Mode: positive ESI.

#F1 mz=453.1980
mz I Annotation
84.0453 57 C4H6NO+
116.0712 475 C5H10NO2+
117.0736 29
120.0818 23
181.0966 122 C9H13N2O2+
209.0924 129 C10H13N2O3+
210.0948 25
226.1123 20
227.1026 999 C10H15N2O4+
228.1059 123
229.1565 37
Call: Ion formula C20H29N4O8+; adduct and structure open. tR 0.6 min.

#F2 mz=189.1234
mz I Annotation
84.0806 135 C5H10N+
86.0975 999 C5H12N+
87.0949 51
94.0646 47 C6H8N+ (loss of C2H9NO3)
132.1018 266 C6H14NO2+ (loss of C2H3NO)
143.1166 51
145.0822 69
Call: Ion formula C8H17N2O3+; adduct and structure open. Likely class: Carboxylic acids and derivatives. tR 0.6 min.

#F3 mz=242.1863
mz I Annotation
84.0825 295
85.0411 131
86.0977 200 C5H12N+
112.0763 263 C6H10NO+
113.0358 183 C4H5N2O2+
113.1079 523 C6H13N2+
114.0425 98
116.0710 172 C5H10NO2+
141.1022 999 C7H13N2O+
152.1441 441 C10H18N+ (loss of C2H6N2O2)
169.0973 133 C8H13N2O2+ (loss of C4H11N)
170.1053 156
197.1650 569 C11H21N2O+ (loss of CH3NO)
225.1595 862 C12H21N2O2+ (loss of NH3)
Call: C12H24N3O2+; most likely C12H23N3O2 as [M+H]+. No structure assigned. tR 0.6 min.
Ranked candidates for C12H23N3O2 [M+H]+: 3-(4-aminobutyl)-6-(2-methylpropyl)piperazine-2,5-dione, CC(C)CC1NC(=O)C(CCCCN)NC1=O: 0.25; 3-(4-aminobutyl)-6-[(2S)-butan-2-yl]piperazine-2,5-dione, CCC(C)C1NC(=O)C(CCCCN)NC1=O (in silico): 0.06; something else: 0.69

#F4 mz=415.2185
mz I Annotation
70.0673 87
86.0982 226
116.0709 376 C5H10NO2+
129.1032 502 C6H13N2O+
132.1030 999 C6H14NO2+
143.1189 762 C7H15N2O+
172.0965 87 C8H14NO3+
181.0986 113 C9H13N2O2+
189.1240 605 C8H17N2O3+
209.0909 132
215.1366 138
227.1037 522 C10H15N2O4+
229.1535 172
240.1347 131 C11H18N3O3+
Call: C18H31N4O7+; most likely C18H30N4O7 as [M+H]+. No structure assigned. tR 0.6 min.

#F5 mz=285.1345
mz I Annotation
81.0467 51
93.0467 52
110.0724 999 C5H8N3+
111.0753 61
120.0813 443 C8H10N+
138.0687 44
166.0613 63 C7H8N3O2+
195.0925 42 C13H11N2+ (loss of C2H6N2O2)
212.1181 390 C13H14N3+ (loss of C2H3NO2)
213.1225 68
224.1181 47 C14H14N3+ (loss of CH3NO2)
257.1402 141 C14H17N4O+ (loss of CO)
268.1084 102 C15H14N3O2+ (loss of NH3)
285.1342 393 C15H17N4O2+ precursor
Call: Ion formula C15H17N4O2+; adduct and structure open. tR 0.9 min.
Ranked candidates: CYCLO(-HIS-PHE), O=C1NC(Cc2cnc[nH]2)C(=O)NC1Cc1ccccc1 as [M+H]+: 0.49; Phe-his, NC(Cc1ccccc1)C(=O)NC(Cc1cnc[nH]1)C(=O)O as [M+H-H2O]+: 0.14; something else: 0.37

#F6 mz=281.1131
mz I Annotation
103.0552 91 C8H7+
110.0720 55
120.0811 999 C8H10N+
121.0817 52
129.1033 51 C6H13N2O+
131.0494 64 C9H7O+
133.0756 58 C8H9N2+
135.0928 47 C8H11N2+
136.0627 158 C7H8N2O+•
162.0399 59 C5H8NO5+
166.0869 190 C9H12NO2+
167.0904 63
175.0863 65 C10H11N2O+
235.1021 58
Call: C13H17N2O5+; most likely C13H16N2O5 as [M+H]+. No structure assigned. tR 1.0 min.
Ranked candidates for C13H16N2O5 [M+H]+: beta-aspartyl-phenylalanine, NC(CC(=O)NC(Cc1ccccc1)C(=O)O)C(=O)O: 0.54; Asp-Phe, NC(CC(=O)O)C(=O)NC(Cc1ccccc1)C(=O)O: 0.06; something else: 0.40

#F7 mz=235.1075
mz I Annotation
95.0584 33
103.0555 104 C8H7+
113.0345 54 C4H5N2O2+
114.0429 100
120.0809 999 C8H10N+
121.0849 81
130.0661 40 C9H8N+
134.0972 36
144.0534 41
144.0809 111 C10H10N+ (loss of C2H5NO3)
152.0726 52
160.0733 54
162.0929 85 C10H12NO+ (loss of C2H3NO2)
207.1136 33
Call: C12H15N2O3+; most likely C12H14N2O3 as [M+H]+. No structure assigned. tR 1.1 min.
Ranked candidates for C12H14N2O3 [M+H]+: CYCLO(-PHE-SER), O=C1NC(Cc2ccccc2)C(=O)NC1CO: 0.43; 6-benzyl-3-hydroxy-3-methylpiperazine-2,5-dione, CC1(O)NC(=O)C(Cc2ccccc2)NC1=O: 0.06; NC(CO)C1=NC(Cc2ccccc2)C(=O)O1 (in silico): 0.03; something else: 0.48

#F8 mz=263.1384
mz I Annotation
70.0670 605
84.0453 203 C4H6NO+
86.0972 103 C5H12N+
91.0554 808 C7H7+
120.0826 250
129.1032 93 C6H13N2O+
130.0647 449 C9H8N+
147.0925 260 C9H11N2+
157.0763 267 C10H9N2+
158.0600 143 C10H8NO+
175.0867 999 C10H11N2O+ (loss of C4H8O2)
176.0892 104
203.0819 350 C11H11N2O2+ (loss of C3H8O)
245.0889 160
Call: C14H19N2O3+; most likely C14H18N2O3 as [M+H]+. No structure assigned. tR 1.2 min.
Ranked candidates for C14H18N2O3 [M+H]+: Prolylyphenylalanine, O=C(O)C(Cc1ccccc1)NC(=O)C1CCCN1: 0.25; something else: 0.75

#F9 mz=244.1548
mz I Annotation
83.0504 112 C5H7O+
85.0299 999
86.0988 41
101.0612 91
110.0732 57
121.0649 106 C8H9O+
122.0703 45
123.0929 56
130.0872 47 C6H12NO2+
137.0724 47
141.1058 50
144.1027 128 C7H14NO2+
185.0813 177 C9H13O4+ (loss of C3H9N)
244.1549 38 C12H22NO4+ precursor
Call: acylcarnitine; CAR 5:1; C12H21NO4; [M+H]+. tR 1.2 min.

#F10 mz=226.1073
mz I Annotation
116.0703 32
125.0485 166 C6H7NO2+•
126.0554 244 C6H8NO2+
134.0970 128 C9H12N+ (loss of C2H4O4)
137.0476 42
138.0885 28
141.1015 27
148.0509 27
153.0893 35
180.1020 999 C10H14NO2+ (loss of CH2O2)
181.1040 87
183.0919 93
211.0869 51
226.1063 134 C11H16NO4+ precursor
Call: C11H16NO4+; most likely C11H15NO4 as [M+H]+. No structure assigned. Likely class: Carboxylic acids and derivatives. tR 1.3 min.
Ranked candidates for C11H15NO4 [M+H]+: CC(C)C(Nc1ccc(O)c(O)c1)C(=O)O (in silico): 0.13; 2-(2-amino-3-hydroxyphenoxy)pentanoic acid, CCCC(Oc1cccc(O)c1N)C(=O)O: 0.04; something else: 0.83

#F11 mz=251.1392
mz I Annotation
103.0540 250 C8H7+
107.0505 135 C7H7O+
120.0814 649 C8H10N+
121.0812 76
128.0458 66
129.1033 134 C6H13N2O+
131.0495 167 C9H7O+
146.0612 212 C9H8NO+
149.0625 68
170.0965 173 C12H12N+ (loss of CH7NO3)
188.1071 999 C12H14NO+ (loss of CH5NO2)
189.1073 80
234.1132 266 C13H16NO3+ (loss of NH3)
235.1155 62
Call: C13H19N2O3+; most likely C13H18N2O3 as [M+H]+. No structure assigned. Likely class: Carboxylic acids and derivatives. tR 1.4 min.
Ranked candidates: 2-(4-aminobutanoylamino)-3-phenylpropanoic acid, NCCCC(=O)NC(Cc1ccccc1)C(=O)O as [M+H]+ (in silico): 0.22; 2-(but-3-enoylamino)-3-phenylpropanoic acid, C=CCC(=O)NC(Cc1ccccc1)C(=O)O as [M+NH4]+: 0.05; something else: 0.73

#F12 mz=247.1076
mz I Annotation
120.0814 61 C8H10N+
129.0695 250 C10H9+
130.0665 112 C9H8N+
132.0796 90
144.0807 135 C10H10N+
146.0598 88 C9H8NO+
156.0807 999 C11H10N+ (loss of C2H5NO3)
157.0865 106
160.0756 82 C10H10NO+ (loss of C3H5NO2)
170.0616 89 C11H8NO+ (loss of C2H7NO2)
174.0908 70 C11H12NO+ (loss of C2H3NO2)
184.0764 87 C12H10NO+ (loss of CH5NO2)
188.0715 62 C11H10NO2+ (loss of C2H5NO)
230.0804 69 C13H12NO3+ (loss of NH3)
Call: C13H15N2O3+; most likely C13H14N2O3 as [M+H]+. No structure assigned. tR 1.4 min.
Ranked candidates for C13H14N2O3 [M+H]+: O=C(O)C1Cc2c([nH]c3ccccc23)C(CO)N1: 0.38; 3-(2-acetyl-1H-indol-3-yl)-2-aminopropanoic acid, CC(=O)c1[nH]c2ccccc2c1CC(N)C(=O)O: 0.04; 3-(3-acetylindol-3-yl)-2-aminopropanoic acid, CC(=O)C1(CC(N)C(=O)O)C=Nc2ccccc21: 0.03; something else: 0.55

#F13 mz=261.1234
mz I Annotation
107.0501 726 C7H7O+
119.0502 162 C8H7O+
120.0821 999 C8H10N+
130.0674 254
132.0816 179 C9H10N+
136.0766 863 C8H10NO+
137.0778 147
144.0811 262 C10H10N+
146.0603 879 C9H8NO+
154.0741 412 C7H10N2O2+•
155.0812 526 C7H11N2O2+
159.0905 282
170.0603 509 C11H8NO+ (loss of C3H9NO2)
188.0707 766 C11H10NO2+ (loss of C3H7NO)
Call: [M+H]+ of C14H16N2O3: cyclo(tyrosyl-prolyl), O=C1NC(Cc2ccc(O)cc2)C(=O)N2CCCC12, or an isomer much like it. tR 1.6 min.
Ranked candidates for C14H16N2O3 [M+H]+: cyclo(tyrosyl-prolyl), O=C1NC(Cc2ccc(O)cc2)C(=O)N2CCCC12: 0.95; something else: 0.05

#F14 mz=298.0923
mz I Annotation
136.0396 277 C7H6NO2+
148.0393 203 C8H6NO2+
162.0548 153 C9H8NO2+
170.0603 257 C11H8NO+
172.0394 136 C10H6NO2+
174.0190 330
186.0553 195 C11H8NO2+
190.0507 290 C10H8NO3+
192.0285 251 C9H6NO4+
214.0497 999 C12H8NO3+ (loss of CH8O4)
216.0645 195 C9H12O6+•
244.0606 269 C13H10NO4+ (loss of 3 H2O)
262.0708 775 C13H12NO5+ (loss of 2 H2O)
280.0815 783 C13H14NO6+ (loss of H2O)
Call: C13H16NO7+; most likely C13H15NO7 as [M+H]+. No structure assigned. tR 1.6 min.
Ranked candidates for C13H15NO7 [M+H]+: O=C(O)c1cccc2c1NC1OC(CO)C(O)CC1(O)O2 (in silico): 0.13; something else: 0.87

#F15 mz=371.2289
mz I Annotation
84.0462 33
84.0825 120
129.1026 999 C6H13N2O+
130.1056 73
132.1033 32
139.0871 38
155.0839 32
195.1118 37
222.1233 61 C11H16N3O2+
240.1342 194 C11H18N3O3+
258.1451 80 C11H20N3O4+
260.1987 33
270.1807 51 C13H24N3O3+
371.2274 107 C17H31N4O5+ precursor
Call: Ion formula C17H31N4O5+; adduct and structure open. tR 1.8 min.
Ranked candidates: Glu-Lys-Leu, CC(C)CC(NC(=O)C(CCCCN)NC(=O)C(N)CCC(=O)O)C(=O)O as [M+H-H2O]+: 0.06; CC(C)CC(NC(=O)C(CCCCN)NC(=O)C1CCC(=O)N1)C(=O)O as [M+H]+ (in silico): 0.04; Glu-Lys-Ile, CCC(C)C(NC(=O)C(CCCCN)NC(=O)C(N)CCC(=O)O)C(=O)O as [M+H-H2O]+: 0.04; something else: 0.86

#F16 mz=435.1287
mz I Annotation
107.0503 293 C7H7O+
195.0878 200 C7H15O6+
223.0755 407 C15H11O2+
239.0696 638 C15H11O3+
240.0724 155
241.0860 591 C15H13O3+
251.0692 196
265.0860 242 C17H13O3+
269.0799 999 C16H13O4+
293.0788 372
297.0788 324
323.0922 149 C19H15O5+
335.0890 144
353.1009 157 C20H17O6+ (loss of CH6O4)
Call: C21H23O10+; most likely C21H22O10 as [M+H]+. No structure assigned. tR 2.1 min.
Ranked candidates for C21H22O10 [M+H]+: O=C1c2ccc(O)c(C3OC(CO)C(O)C(O)C3O)c2OC1(O)Cc1ccc(O)cc1: 0.24; something else: 0.76

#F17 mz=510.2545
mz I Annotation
86.0994 64
130.0502 206 C5H8NO3+
136.0761 300 C8H10NO+
137.0808 76
147.0764 505 C5H11N2O3+
178.0879 137 C10H12NO2+
223.0738 69
223.1074 999 C11H15N2O3+
224.1117 144
249.1619 65 C14H21N2O2+
251.1019 213
260.1582 277 C20H20+•
464.2472 100
508.2714 87
Call: C23H36N5O8+; most likely C23H35N5O8 as [M+H]+. No structure assigned. tR 2.3 min.
Ranked candidates for C23H35N5O8 [M+H]+: CC(C)CC(NC(=O)C(Cc1ccc(O)cc1)NC(=O)C(N)CO)C(=O)NC(CCC(N)=O)C(=O)O (in silico): 0.08; CCC(C)C(NC(=O)C(Cc1ccc(O)cc1)NC(=O)C(N)CO)C(=O)NC(CCC(N)=O)C(=O)O (in silico): 0.04; something else: 0.88

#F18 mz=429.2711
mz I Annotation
69.0304 50
70.0670 115
84.0820 70 C5H10N+
86.0980 299
129.1037 85 C6H13N2O+
140.1082 52 C8H14NO+
157.1014 52 C12H13+
198.0790 56
199.1813 85 C11H23N2O+
203.1023 999 C8H15N2O4+
204.1040 141
209.1021 55 C8H17O6+
227.1738 57
Call: C20H37N4O6+; most likely C20H36N4O6 as [M+H]+. No structure assigned. tR 2.4 min.

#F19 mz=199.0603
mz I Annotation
77.0417 36
95.0511 87
97.0298 146
105.0438 108
110.0366 34
111.0453 59 C6H7O2+ (loss of C3H4O3)
121.0304 45
125.0230 456 C6H5O3+ (loss of C3H6O2)
139.0376 42
140.0473 999 C7H8O3+•
141.0500 63
148.0524 38
166.0625 43
181.0503 39 C9H9O4+ (loss of H2O)
Call: Putatively Syringic acid (C9H10O5, [M+H]+): COc1cc(C(=O)O)cc(OC)c1O. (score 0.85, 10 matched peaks). tR 2.7 min.

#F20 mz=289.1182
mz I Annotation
110.0732 76
129.1030 137
144.0815 88 C10H10N+
156.0796 89
168.0821 235 C12H10N+
169.0868 73
170.0962 999 C12H12N+
171.1014 125
180.0807 227 C13H10N+
210.0912 97 C14H12NO+ (loss of CH5NO3)
212.0729 90
216.1013 431 C13H14NO2+ (loss of C2H3NO2)
217.1068 84
226.0840 71
Call: C15H17N2O4+; most likely C15H16N2O4 as [M+H]+. No structure assigned. tR 2.7 min.
Ranked candidates for C15H16N2O4 [M+H]+: O=C(O)CCC1NC(C(=O)O)Cc2c1[nH]c1ccccc21: 0.49; O=C(O)CCC1(C(=O)O)NCCc2c1[nH]c1ccccc21: 0.09; something else: 0.42

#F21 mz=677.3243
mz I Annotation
147.0770 96 C5H11N2O3+
155.0814 90 C7H11N2O2+
191.1188 47 C11H15N2O+
218.1126 53
242.1123 171
285.1568 58
295.1395 109
305.1441 38
313.1510 197
441.2083 62
442.1956 40 C18H28N5O8+
459.2198 999
460.2219 268
677.3264 93 C30H45N8O10+ precursor
Call: C30H45N8O10+; most likely C30H44N8O10 as [M+H]+. No structure assigned. Likely class: Polypeptides. tR 2.9 min.
Ranked candidates for C30H44N8O10 [M+H]+: CC(N)C(=O)NC(Cc1ccccc1)C(=O)N1CCCC1C(=O)NCC(=O)NC(CO)C(=O)NC(C)C(=O)NC(CCC(N)=O)C(=O)O (in silico): 0.18; something else: 0.82

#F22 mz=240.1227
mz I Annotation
110.0375 23
111.0434 24
125.0496 62
126.0553 539 C6H8NO2+
127.0581 27
137.0481 27
138.0550 157 C7H8NO2+
152.0707 91 C8H10NO2+ (loss of C4H8O2)
166.0854 41
172.0066 21
179.0946 20
194.1174 999 C11H16NO2+ (loss of CH2O2)
195.1201 93
240.1226 194 C12H18NO4+ precursor
Call: C12H18NO4+; most likely C12H17NO4 as [M+H]+. No structure assigned. Likely class: Carboxylic acids and derivatives. tR 3.1 min.
Ranked candidates for C12H17NO4 [M+H]+: Cc1c(O)c(=O)ccn1C(CC(C)C)C(=O)O: 0.14; Cc1cc(O)cc(=O)n1C(CC(C)C)C(=O)O: 0.10; CCC(C)C(C(=O)O)n1ccc(=O)c(O)c1C: 0.04; something else: 0.72

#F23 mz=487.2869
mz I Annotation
86.0974 448 C5H12N+
129.1018 121 C6H13N2O+
133.0607 718 C4H9N2O3+
143.1178 751 C7H15N2O+
157.1338 999 C8H17N2O+
158.1374 135
171.1119 213
185.1282 867 C9H17N2O2+
230.1378 93
242.1499 904 C11H20N3O3+
243.1529 130
246.1440 106
263.1384 190
327.2385 222 C16H31N4O3+
Call: C21H39N6O7+; most likely C21H38N6O7 as [M+H]+. No structure assigned. Likely class: Polypeptides. tR 3.1 min.

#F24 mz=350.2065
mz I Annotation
72.0821 34
84.0819 35
86.0977 190 C5H12N+
103.0549 39
110.0710 73 C5H8N3+
120.0807 999 C8H10N+
121.0828 93
129.1024 113 C6H13N2O+
136.0748 58
159.1123 49 C7H15N2O2+
166.0848 68
203.1382 48
233.1660 87 C14H21N2O+
253.1176 39
Call: C18H28N3O4+; most likely C18H27N3O4 as [M+H]+. No structure assigned. tR 3.3 min.
Ranked candidates for C18H27N3O4 [M+H]+: Phe-Leu-Ala, CC(C)CC(NC(=O)C(N)Cc1ccccc1)C(=O)NC(C)C(=O)O: 0.14; Phe-Ala-Ile, CCC(C)C(NC(=O)C(C)NC(=O)C(N)Cc1ccccc1)C(=O)O: 0.07; Phe-Ile-Ala, CCC(C)C(NC(=O)C(N)Cc1ccccc1)C(=O)NC(C)C(=O)O: 0.06; something else: 0.73

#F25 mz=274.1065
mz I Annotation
103.0552 34
109.0532 24
110.0364 72
126.0551 111 C6H8NO2+
136.0395 88 C7H6NO2+
137.0472 143 C7H7NO2+•
138.0538 35
155.0857 30
201.0909 209 C13H13O2+ (loss of C2H3NO2)
202.0937 35
211.0755 56 C14H11O2+ (loss of CH5NO2)
228.1013 999 C14H14NO2+ (loss of CH2O2)
229.1043 125
274.1065 257 C15H16NO4+ precursor
Call: C15H16NO4+; most likely C15H15NO4 as [M+H]+. No structure assigned. tR 3.4 min.
Ranked candidates for C15H15NO4 [M+H]+: 2-(3,4-dihydroxyanilino)-3-phenylpropanoic acid, O=C(O)C(Cc1ccccc1)Nc1ccc(O)c(O)c1: 0.11; O=C(O)C(Cc1ccccc1)Nc1cc(O)cc(O)c1 (in silico): 0.06; something else: 0.83

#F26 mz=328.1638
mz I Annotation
120.0807 210 C8H10N+
125.0712 583 C6H9N2O+
144.0804 127 C10H10N+
158.0959 999 C11H12N+
159.0973 119
168.0804 267 C12H10N+
171.0761 390 C7H11N2O3+
184.0749 96
185.0854 112 C12H11NO+•
185.1064 279
222.1111 168
250.1079 196
287.1492 425
299.1501 229
Call: C18H22N3O3+; most likely C18H21N3O3 as [M+H]+. No structure assigned. tR 3.6 min.
Ranked candidates for C18H21N3O3 [M+H]+: CC1NC(C(=O)N2CCCC2C(=O)O)Cc2c1[nH]c1ccccc21 (in silico): 0.17; something else: 0.83

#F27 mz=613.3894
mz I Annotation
86.0970 97 C5H12N+
143.1166 90
185.1272 50
199.1795 369
200.1838 59
217.1177 815
218.1205 67
227.1750 861
228.1786 102
271.0587 54
298.2114 999
299.2133 178
369.2851 112
397.2794 171
Call: C29H53N6O8+; most likely C29H52N6O8 as [M+H]+. No structure assigned. Likely class: Polypeptides. tR 3.8 min.

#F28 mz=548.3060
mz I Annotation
70.0675 51
120.0809 191 C8H10N+
181.0954 53
191.1177 287 C11H15N2O+
199.1052 54 C4H15N4O5+
213.1217 55
219.1115 228
220.1155 40
229.1538 999
230.1568 120
255.0638 111 C13H9N3O3+•
312.1915 57 C15H26N3O4+
320.1609 48 C16H22N3O4+
330.2021 137 C15H28N3O5+
Call: C27H42N5O7+; most likely C27H41N5O7 as [M+H]+. No structure assigned. tR 3.9 min.

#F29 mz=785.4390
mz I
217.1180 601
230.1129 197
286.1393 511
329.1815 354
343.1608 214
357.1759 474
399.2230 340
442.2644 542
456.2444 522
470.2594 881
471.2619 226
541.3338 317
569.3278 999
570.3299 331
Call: No confident match or formula. tR 4.0 min.

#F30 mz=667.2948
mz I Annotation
337.1168 999
338.1234 578 C16H20NO7+
339.1301 235
369.1436 320
370.1487 162
452.2164 307
474.1642 226
475.1711 223 C23H27N2O9+
478.1956 633
479.1990 213
510.2216 607 C24H34N2O10+•
511.2249 209
615.2424 283
635.2686 192
Call: C34H43N4O10+; most likely C34H42N4O10 as [M+H]+. No structure assigned. tR 4.0 min.
Ranked candidates for C34H42N4O10 [M+H]+: COC(=O)C1C(=O)c2c([nH]c(CC3NC(=O)C(C)=C3CCO)c2C)C1c1[nH]c(CC2NC(=O)C(C(O)CO)=C2C)c(C)c1CCC(=O)O (in silico): 0.16; something else: 0.84

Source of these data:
Source given for the study: food metagenome
Acquired on: maXis
Setting: solid material, frozen
Food category: food_source_plant
Method: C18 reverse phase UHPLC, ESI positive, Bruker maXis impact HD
Extract: ethanol-water (19:1)
Material: Tempeh_fermented_soybean_product
Data set: GFOP - Food - Beverage - Data set 1
